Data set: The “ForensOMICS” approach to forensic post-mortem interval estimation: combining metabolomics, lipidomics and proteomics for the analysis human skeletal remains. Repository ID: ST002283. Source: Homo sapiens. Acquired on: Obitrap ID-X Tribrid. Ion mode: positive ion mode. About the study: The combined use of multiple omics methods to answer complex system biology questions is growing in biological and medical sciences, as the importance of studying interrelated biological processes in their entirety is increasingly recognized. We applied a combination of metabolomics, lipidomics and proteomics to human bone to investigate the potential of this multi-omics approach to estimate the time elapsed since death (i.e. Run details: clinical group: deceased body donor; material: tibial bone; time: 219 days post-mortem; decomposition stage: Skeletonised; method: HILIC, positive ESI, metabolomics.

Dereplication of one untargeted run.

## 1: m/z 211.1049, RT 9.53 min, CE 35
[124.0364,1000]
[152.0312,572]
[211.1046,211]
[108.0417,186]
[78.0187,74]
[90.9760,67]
C8H16N2NaO3+; most likely C8H16N2O3 as [M+Na]+. No structure assigned. Likely class: Carboxylic acids and derivatives. Confidence 0.98.
Ranked candidates for C8H16N2O3 [M+Na]+: DIBOA tetrahexose, C[N+](C)(C)C(CCC(N)=O)C(=O)[O-] 0.25; other 0.75

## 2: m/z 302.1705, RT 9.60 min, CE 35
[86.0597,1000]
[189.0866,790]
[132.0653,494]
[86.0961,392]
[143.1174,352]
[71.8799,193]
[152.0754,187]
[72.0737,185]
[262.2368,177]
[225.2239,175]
C13H24N3O5+; most likely C13H23N3O5 as [M+H]+. No structure assigned. Likely class: Carboxylic acids and derivatives. Confidence 0.94.
Ranked candidates for C13H23N3O5 [M+H]+: CCC(C)C(N)C(=O)NCC(=O)N1CC(O)CC1C(=O)O (in silico) 0.07; CC(C)CC(N)C(=O)NCC(=O)N1CC(O)CC1C(=O)O (in silico) 0.07; other 0.86

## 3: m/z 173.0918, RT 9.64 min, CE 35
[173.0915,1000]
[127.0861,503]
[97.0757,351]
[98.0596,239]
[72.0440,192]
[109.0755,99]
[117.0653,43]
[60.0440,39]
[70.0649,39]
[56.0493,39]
Level 3: related to the [M+H]+ ion of 5-hydroxyectoine, CC1=NC(C(=O)O)C(O)CN1, with +CH2 (+14.0157 Da). Formula C7H12N2O3, [M+H]+. Probably one more CH2 (methylated form or homolog); the site is not known. Treat the relationship as a lead only.

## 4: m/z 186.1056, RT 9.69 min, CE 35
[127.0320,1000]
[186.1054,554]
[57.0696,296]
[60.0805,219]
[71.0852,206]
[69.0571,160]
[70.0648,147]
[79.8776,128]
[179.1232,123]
Ion formula C8H16N3S+; adduct and structure open. Possibly formed in the source. Confidence 0.97.

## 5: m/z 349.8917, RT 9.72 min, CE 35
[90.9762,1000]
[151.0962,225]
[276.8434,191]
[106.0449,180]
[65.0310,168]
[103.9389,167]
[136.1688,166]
Unassigned.

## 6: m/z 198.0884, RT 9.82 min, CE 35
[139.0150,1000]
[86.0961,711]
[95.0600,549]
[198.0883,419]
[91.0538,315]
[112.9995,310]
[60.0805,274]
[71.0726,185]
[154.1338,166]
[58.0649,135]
Ion formula C6H17NO4P+; adduct and structure open. Confidence 0.96.
Ranked candidates for C6H16NO4P [M]+: 2-[hydroxy(methoxy)phosphoryl]oxyethyl-trimethylazanium, COP(=O)([O-])OCC[N+](C)(C)C 0.24; other 0.76

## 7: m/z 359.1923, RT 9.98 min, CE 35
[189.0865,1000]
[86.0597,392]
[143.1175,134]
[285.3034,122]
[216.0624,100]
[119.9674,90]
C15H27N4O6+; most likely C15H26N4O6 as [M+H]+. No structure assigned. Likely class: Carboxylic acids and derivatives. Confidence 0.98.
Ranked candidates for C15H26N4O6 [M+H]+: CC(C)CC(NC(=O)CN)C(=O)N1CC(O)CC1C(=O)NCC(=O)O (in silico) 0.10; CCC(C)C(NC(=O)CN)C(=O)N1CC(O)CC1C(=O)NCC(=O)O (in silico) 0.04; other 0.86

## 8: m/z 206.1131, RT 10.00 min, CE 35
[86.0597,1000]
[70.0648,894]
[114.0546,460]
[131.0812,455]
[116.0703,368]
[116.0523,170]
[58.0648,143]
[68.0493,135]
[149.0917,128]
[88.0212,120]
C7H16N3O4+; most likely C7H15N3O4 as [M+H]+. No structure assigned. Likely class: Carboxylic acids and derivatives. Confidence 0.97.
Ranked candidates for C7H15N3O4 [M+H]+: N(delta)-hydroxy-N(omega)-methyl-citrulline, CNC(=O)N(O)CCCC(N)C(=O)O 0.50; other 0.50

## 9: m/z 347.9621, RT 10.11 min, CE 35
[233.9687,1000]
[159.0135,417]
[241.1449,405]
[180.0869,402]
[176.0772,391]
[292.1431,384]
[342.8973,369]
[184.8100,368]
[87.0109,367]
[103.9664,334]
Unassigned.

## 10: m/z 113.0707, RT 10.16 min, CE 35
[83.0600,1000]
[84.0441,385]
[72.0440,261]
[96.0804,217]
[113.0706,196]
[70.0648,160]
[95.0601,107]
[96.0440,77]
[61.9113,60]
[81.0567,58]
Ion formula C5H9N2O+; adduct and structure open. Possibly formed in the source. Confidence 0.99.

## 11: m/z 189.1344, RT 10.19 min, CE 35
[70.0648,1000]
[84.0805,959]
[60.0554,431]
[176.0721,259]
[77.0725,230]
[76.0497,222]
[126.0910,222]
Ion formula C7H17N4O2+; adduct and structure open. Likely class: Carboxylic acids and derivatives. Confidence 0.99.

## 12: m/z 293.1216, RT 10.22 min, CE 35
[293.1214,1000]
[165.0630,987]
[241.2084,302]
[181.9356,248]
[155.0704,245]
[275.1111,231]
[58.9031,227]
C11H18N4NaO4+; most likely C11H18N4O4 as [M+Na]+. No structure assigned. Likely class: Carboxylic acids and derivatives. This ion alone may not settle the call. Confidence 0.91.

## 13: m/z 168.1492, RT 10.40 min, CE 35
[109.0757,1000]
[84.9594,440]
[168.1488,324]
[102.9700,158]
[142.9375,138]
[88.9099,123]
C9H18N3+; most likely C9H17N3 as [M+H]+. No structure assigned. Confidence 0.92.

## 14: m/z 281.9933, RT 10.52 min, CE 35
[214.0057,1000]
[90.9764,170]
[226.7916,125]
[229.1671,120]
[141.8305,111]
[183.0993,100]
Unassigned.

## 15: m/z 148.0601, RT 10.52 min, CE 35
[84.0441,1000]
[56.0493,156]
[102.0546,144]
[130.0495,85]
C5H9NO4, seen as [M+H]+; assigned to glutamic acid, NC(CCC(=O)O)C(=O)O. Likely class: Carboxylic acids and derivatives. Confidence 0.93.
Ranked candidates for C5H9NO4 [M+H]+: glutamic acid, NC(CCC(=O)O)C(=O)O 0.93; other 0.07

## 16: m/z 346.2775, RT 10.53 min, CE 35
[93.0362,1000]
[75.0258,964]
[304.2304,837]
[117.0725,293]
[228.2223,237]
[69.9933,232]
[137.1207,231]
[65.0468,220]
No confident match or formula.

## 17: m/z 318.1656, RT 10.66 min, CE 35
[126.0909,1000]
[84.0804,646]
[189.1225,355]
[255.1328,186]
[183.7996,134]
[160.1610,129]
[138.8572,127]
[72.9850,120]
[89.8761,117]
C13H24N3O6+; most likely C13H23N3O6 as [M+H]+. No structure assigned. Likely class: Carboxylic acids and derivatives. Confidence 0.96.
Ranked candidates for C13H23N3O6 [M+H]+: CC(=O)NCCCCC(NC(=O)CCC(N)C(=O)O)C(=O)O (in silico) 0.16; CC(=O)NC(CCCCNC(=O)CCC(N)C(=O)O)C(=O)O (in silico) 0.03; other 0.81

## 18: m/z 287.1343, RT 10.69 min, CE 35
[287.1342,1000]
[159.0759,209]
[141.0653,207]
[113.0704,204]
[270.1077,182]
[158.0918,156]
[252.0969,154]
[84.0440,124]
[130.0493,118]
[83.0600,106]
C11H19N4O5+; most likely C11H18N4O5 as [M+H]+. No structure assigned. Likely class: Carboxylic acids and derivatives. Confidence 0.89.

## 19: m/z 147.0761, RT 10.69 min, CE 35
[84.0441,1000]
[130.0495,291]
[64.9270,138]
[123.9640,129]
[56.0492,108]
Ion formula C5H11N2O3+; adduct and structure open. Likely class: Carboxylic acids and derivatives. Confidence 1.00.

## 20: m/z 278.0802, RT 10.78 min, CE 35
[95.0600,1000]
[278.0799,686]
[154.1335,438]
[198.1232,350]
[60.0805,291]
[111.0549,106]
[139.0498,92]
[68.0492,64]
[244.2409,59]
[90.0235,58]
C9H16N3O5S+; most likely C9H16N3O5S as [M]+. No structure assigned. Likely class: Carboxylic acids and derivatives. Confidence 0.93.
Ranked candidates: C[N+](C)(C)C(Cc1cnc(S(=O)(=O)O)[nH]1)C(=O)[O-] as [M]+ 0.15; C[N+](C)(C)C(Cc1cn(S(=O)(=O)O)cn1)C(=O)O as [M]+ (in silico) 0.09; other 0.76

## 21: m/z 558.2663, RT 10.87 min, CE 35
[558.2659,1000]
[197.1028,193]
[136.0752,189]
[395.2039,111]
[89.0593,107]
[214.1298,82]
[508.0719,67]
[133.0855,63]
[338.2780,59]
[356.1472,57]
C26H36N7O7+; most likely C26H35N7O7 as [M+H]+. No structure assigned. Likely class: Polypeptides. Confidence 0.91.

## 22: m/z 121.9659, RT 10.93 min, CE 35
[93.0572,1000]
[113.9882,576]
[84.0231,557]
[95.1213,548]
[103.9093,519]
Not annotated.

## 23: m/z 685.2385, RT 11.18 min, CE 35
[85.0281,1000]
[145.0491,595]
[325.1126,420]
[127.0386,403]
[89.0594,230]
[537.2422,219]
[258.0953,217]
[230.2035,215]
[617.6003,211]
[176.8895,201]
Ion formula C24H45O22+; adduct and structure open. Confidence 0.95.

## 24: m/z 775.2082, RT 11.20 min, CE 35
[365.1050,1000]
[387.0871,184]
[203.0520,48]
Not annotated.

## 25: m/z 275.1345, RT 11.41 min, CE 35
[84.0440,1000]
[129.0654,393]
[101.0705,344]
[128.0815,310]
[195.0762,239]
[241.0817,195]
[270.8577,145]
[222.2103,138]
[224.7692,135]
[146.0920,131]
C10H19N4O5+; most likely C10H18N4O5 as [M+H]+. No structure assigned. Likely class: Carboxylic acids and derivatives. Confidence 0.95.

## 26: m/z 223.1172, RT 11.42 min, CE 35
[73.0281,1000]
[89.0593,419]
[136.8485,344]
Ion formula C9H19O6+; adduct and structure open. Confidence 0.98.

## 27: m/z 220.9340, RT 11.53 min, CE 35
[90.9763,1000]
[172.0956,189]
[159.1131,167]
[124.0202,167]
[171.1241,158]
Unassigned.

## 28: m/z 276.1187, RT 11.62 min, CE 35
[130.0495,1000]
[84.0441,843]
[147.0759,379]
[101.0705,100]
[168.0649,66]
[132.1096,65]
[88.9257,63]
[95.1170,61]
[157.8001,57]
Ion formula C10H18N3O6+; adduct and structure open. Likely class: Carboxylic acids and derivatives. Confidence 1.00.

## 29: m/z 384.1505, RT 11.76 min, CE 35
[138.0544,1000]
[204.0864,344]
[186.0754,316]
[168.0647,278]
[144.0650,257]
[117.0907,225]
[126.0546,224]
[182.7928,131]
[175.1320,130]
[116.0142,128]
[M+H]+ of C14H25NO11: Gal.beta.1-4GlcNAc, CC(=O)NC1C(O)OC(CO)C(OC2OC(CO)C(O)C(O)C2O)C1O, or an isomer much like it. Likely class: Organooxygen compounds. Confidence 0.94.
Ranked candidates for C14H25NO11 [M+H]+: Gal.beta.1-4GlcNAc, CC(=O)NC1C(O)OC(CO)C(OC2OC(CO)C(O)C(O)C2O)C1O 0.26; Glycan Lacto-N-biose, CC(=O)NC1C(O)OC(CO)C(O)C1OC1OC(CO)C(O)C(O)C1O 0.14; beta-Galp-(1->6)-GlcNAcp, CC(=O)NC1C(O)OC(COC2OC(CO)C(O)C(O)C2O)C(O)C1O 0.07; beta-GalpNAc-(1->2)-Galp, CC(=O)NC1C(OC2C(O)OC(CO)C(O)C2O)OC(CO)C(O)C1O 0.03; other 0.50
